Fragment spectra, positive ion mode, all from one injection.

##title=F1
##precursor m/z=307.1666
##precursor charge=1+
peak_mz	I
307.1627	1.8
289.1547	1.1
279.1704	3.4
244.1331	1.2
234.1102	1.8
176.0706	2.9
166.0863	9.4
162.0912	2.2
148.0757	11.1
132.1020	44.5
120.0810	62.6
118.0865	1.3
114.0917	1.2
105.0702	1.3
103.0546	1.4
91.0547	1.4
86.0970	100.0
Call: Likely formula C16H22N2O4 ([M+H]+, ion C16H23N2O4+). Likely class: Carboxylic acids and derivatives. Eluted at 276 s.
Chance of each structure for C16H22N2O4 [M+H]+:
  CC(C)CC(NC(=O)C(Cc1ccccc1)NC=O)C(=O)O (in silico), p=0.13
  other, p=0.87

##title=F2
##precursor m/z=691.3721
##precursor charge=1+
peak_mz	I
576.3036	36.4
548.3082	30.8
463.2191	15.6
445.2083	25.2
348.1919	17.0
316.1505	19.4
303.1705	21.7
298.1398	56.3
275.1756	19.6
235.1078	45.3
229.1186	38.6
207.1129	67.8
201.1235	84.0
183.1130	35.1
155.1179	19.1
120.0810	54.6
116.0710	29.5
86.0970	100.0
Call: Likely formula C33H50N6O10 ([M+H]+, ion C33H51N6O10+). Likely class: Polypeptides. Eluted at 275 s.

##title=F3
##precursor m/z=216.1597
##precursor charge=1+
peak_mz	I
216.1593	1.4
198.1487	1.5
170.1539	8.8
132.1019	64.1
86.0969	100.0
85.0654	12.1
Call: Likely formula C11H21NO3 ([M+H]+, ion C11H22NO3+). Eluted at 282 s.
Chance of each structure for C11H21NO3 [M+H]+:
  4-methyl-2-(3-methylbutanoylamino)pentanoic acid, CC(C)CC(=O)NC(CC(C)C)C(=O)O (in silico), p=0.05
  4-methyl-2-(2-methylbutanoylamino)pentanoic acid, CCC(C)C(=O)NC(CC(C)C)C(=O)O, p=0.05
  other, p=0.90

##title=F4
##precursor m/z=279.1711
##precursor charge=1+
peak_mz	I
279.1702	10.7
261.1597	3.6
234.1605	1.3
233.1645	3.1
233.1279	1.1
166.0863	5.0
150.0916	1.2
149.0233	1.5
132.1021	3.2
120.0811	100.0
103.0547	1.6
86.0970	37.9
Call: Composition C15H23N2O3+; not identified further. Likely class: Carboxylic acids and derivatives. Eluted at 267 s.

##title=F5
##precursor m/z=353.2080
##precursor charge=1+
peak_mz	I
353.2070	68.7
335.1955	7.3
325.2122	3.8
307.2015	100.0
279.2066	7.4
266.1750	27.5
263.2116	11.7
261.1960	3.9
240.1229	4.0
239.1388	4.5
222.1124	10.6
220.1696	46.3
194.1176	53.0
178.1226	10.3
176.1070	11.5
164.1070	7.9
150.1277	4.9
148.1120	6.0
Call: Likely formula C18H28N2O5 ([M+H]+, ion C18H29N2O5+). Likely class: Carboxylic acids and derivatives. Eluted at 271 s.

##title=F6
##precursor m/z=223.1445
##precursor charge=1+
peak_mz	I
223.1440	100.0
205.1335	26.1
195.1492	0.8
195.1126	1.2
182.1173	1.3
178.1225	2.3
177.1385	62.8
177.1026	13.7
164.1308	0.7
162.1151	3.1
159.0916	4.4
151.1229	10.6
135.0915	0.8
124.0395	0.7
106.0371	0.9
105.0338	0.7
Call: Composition C12H19N2O2+; not identified further. Eluted at 269 s.

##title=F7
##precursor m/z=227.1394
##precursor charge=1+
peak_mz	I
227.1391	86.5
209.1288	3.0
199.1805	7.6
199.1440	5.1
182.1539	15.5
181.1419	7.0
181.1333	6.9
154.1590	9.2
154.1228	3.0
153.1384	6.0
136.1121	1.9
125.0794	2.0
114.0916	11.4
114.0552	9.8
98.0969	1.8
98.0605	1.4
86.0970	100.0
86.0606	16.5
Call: Composition C11H19N2O3+; not identified further. Likely class: Carboxylic acids and derivatives. Eluted at 295 s.

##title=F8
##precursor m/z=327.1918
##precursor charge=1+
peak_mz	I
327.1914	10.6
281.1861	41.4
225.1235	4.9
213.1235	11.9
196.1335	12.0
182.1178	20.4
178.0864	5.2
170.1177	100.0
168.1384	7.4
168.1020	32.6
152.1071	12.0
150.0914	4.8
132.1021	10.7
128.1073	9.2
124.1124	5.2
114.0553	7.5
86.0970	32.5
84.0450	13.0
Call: Likely formula C16H26N2O5 ([M+H]+, ion C16H27N2O5+). Likely class: Carboxylic acids and derivatives. Eluted at 294 s.

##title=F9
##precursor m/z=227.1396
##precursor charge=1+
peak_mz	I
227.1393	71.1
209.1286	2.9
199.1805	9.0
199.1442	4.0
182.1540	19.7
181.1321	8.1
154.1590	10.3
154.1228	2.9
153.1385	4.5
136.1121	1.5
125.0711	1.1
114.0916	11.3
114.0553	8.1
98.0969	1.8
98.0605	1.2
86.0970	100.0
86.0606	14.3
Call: Composition C11H19N2O3+; not identified further. Likely class: Carboxylic acids and derivatives. Eluted at 284 s.

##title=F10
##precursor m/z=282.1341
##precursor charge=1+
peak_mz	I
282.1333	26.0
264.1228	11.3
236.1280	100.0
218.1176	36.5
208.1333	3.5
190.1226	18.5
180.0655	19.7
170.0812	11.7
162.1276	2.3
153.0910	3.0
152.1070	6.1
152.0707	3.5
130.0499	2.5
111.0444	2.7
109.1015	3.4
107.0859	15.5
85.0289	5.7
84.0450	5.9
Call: Likely formula C14H19NO5 ([M+H]+, ion C14H20NO5+). Likely class: Carboxylic acids and derivatives. Eluted at 271 s.

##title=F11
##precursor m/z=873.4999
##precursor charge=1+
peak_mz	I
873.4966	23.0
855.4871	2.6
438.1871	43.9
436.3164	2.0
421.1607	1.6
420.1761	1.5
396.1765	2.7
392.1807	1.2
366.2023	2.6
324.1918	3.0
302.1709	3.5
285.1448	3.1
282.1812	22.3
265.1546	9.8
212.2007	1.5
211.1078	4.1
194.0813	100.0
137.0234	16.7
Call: No confident match or formula. Eluted at 286 s.

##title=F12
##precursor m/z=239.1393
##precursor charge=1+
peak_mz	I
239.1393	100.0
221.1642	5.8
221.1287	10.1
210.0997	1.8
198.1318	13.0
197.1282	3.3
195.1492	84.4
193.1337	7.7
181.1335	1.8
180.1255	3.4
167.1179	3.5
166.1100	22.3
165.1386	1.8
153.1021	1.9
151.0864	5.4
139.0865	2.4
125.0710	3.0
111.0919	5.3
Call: Ion formula probably C12H19N2O3+. Eluted at 270 s.

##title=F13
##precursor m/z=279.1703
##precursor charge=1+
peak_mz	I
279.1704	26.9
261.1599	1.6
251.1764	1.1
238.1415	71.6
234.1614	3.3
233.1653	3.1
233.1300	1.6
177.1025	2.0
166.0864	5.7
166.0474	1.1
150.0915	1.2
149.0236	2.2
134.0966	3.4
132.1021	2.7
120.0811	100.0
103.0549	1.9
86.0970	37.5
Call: Composition C15H23N2O3+; not identified further. Likely class: Carboxylic acids and derivatives. Eluted at 283 s.

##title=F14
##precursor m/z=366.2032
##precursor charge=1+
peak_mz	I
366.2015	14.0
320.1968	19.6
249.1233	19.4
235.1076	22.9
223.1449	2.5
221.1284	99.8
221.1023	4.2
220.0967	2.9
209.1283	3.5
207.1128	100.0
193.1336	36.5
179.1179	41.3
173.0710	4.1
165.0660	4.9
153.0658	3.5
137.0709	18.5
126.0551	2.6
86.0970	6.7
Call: Ion formula probably C18H28N3O5+. Eluted at 273 s.

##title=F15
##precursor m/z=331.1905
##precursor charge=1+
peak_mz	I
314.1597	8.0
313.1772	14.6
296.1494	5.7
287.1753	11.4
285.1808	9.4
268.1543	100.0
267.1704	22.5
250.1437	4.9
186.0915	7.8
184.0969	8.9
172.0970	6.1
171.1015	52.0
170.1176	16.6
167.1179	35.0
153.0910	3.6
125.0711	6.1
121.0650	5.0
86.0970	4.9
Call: Not annotated. Eluted at 273 s.

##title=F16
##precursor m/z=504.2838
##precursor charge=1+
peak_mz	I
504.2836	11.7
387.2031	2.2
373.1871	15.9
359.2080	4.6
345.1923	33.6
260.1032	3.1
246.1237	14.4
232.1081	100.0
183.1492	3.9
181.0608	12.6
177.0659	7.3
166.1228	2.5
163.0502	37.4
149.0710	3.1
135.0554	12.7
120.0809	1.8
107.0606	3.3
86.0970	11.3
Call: Unknown. Eluted at 272 s.

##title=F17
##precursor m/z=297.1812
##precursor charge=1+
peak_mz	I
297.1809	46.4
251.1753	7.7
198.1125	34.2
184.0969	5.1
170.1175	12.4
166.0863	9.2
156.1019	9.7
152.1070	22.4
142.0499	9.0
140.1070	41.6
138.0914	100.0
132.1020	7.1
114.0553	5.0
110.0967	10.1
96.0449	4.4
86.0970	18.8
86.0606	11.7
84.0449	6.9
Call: Composition C15H25N2O4+; not identified further. Eluted at 292 s.

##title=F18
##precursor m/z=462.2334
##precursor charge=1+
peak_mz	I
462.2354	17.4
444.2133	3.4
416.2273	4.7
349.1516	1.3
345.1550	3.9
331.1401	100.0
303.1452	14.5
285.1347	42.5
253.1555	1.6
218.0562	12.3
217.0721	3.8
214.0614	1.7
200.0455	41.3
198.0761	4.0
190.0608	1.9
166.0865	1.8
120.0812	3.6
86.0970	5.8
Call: No annotation. Eluted at 274 s.

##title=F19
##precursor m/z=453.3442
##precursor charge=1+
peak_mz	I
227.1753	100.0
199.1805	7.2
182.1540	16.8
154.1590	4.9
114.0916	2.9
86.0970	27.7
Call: Composition C24H45N4O4+; not identified further. Likely class: Carboxylic acids and derivatives. Eluted at 264 s.

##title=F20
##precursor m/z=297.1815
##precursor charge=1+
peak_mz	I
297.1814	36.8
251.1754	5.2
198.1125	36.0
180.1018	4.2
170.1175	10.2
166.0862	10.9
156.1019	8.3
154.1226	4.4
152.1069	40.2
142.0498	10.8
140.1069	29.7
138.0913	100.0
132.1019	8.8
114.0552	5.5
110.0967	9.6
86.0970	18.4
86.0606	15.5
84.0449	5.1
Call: Composition C15H25N2O4+; not identified further. Eluted at 286 s.

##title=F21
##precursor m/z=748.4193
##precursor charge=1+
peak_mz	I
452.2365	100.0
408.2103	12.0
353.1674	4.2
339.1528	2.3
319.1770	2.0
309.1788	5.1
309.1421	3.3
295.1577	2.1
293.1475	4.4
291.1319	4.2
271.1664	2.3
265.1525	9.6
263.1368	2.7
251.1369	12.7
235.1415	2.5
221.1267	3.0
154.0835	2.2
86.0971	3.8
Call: Unknown. Eluted at 295 s.

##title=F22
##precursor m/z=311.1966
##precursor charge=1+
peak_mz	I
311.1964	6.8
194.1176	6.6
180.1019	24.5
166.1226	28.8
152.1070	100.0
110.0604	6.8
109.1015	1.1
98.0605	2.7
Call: Composition C16H27N2O4+; not identified further. Likely class: Carboxylic acids and derivatives. Eluted at 292 s.

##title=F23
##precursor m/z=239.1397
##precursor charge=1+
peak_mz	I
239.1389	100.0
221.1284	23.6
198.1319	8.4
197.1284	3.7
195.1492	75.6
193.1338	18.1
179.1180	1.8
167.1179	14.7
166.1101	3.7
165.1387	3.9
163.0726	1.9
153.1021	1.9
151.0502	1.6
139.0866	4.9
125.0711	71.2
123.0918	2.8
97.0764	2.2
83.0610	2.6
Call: Ion formula probably C12H19N2O3+. Eluted at 264 s.

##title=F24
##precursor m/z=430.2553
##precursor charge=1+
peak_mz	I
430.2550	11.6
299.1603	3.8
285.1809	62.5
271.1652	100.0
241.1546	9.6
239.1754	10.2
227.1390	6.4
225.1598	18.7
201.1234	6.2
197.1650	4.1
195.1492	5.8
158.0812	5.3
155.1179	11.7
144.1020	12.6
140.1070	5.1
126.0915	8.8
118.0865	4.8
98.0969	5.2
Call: Likely formula C20H35N3O7 ([M+H]+, ion C20H36N3O7+). Eluted at 295 s.

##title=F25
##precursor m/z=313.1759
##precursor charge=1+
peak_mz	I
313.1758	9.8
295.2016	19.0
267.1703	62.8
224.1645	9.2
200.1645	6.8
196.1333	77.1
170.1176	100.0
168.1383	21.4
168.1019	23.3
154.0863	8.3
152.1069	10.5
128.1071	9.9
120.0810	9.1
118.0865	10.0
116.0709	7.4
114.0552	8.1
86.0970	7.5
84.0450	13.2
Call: Likely formula C15H24N2O5 ([M+H]+, ion C15H25N2O5+). Likely class: Carboxylic acids and derivatives. Eluted at 271 s.

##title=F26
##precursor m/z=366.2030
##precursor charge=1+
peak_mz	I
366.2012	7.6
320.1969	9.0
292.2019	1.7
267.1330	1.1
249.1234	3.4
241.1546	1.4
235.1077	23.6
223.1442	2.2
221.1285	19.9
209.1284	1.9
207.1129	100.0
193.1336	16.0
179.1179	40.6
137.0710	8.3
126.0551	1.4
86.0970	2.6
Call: Ion formula probably C18H28N3O5+. Eluted at 279 s.

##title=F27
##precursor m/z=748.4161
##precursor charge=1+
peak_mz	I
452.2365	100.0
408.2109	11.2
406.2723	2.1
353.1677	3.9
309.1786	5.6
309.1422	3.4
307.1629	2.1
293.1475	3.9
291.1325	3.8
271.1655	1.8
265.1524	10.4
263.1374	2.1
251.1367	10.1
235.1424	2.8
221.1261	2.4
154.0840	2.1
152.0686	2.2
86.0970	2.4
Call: Not annotated. Eluted at 295 s.

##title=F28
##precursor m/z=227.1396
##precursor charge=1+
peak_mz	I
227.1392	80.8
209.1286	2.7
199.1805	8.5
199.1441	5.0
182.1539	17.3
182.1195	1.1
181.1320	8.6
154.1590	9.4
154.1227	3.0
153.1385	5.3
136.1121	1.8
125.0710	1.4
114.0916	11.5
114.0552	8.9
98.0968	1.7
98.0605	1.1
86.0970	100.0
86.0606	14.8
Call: Composition C11H19N2O3+; not identified further. Likely class: Carboxylic acids and derivatives. Eluted at 290 s.

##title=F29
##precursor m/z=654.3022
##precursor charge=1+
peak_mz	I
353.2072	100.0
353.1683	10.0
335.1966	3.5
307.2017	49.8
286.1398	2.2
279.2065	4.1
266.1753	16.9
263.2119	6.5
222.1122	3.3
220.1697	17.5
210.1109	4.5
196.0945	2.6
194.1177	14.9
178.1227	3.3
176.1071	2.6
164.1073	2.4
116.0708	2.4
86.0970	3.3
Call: No confident match or formula. Eluted at 275 s.

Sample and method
Sample origin: Alteromonas
MS platform: Q Exactive
Preparation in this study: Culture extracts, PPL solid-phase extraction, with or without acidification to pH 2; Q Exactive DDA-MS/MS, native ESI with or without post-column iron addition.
Run details: genotype: wild type; extract: PPL SPE, not acidified; medium: iron-supplemented medium
Title: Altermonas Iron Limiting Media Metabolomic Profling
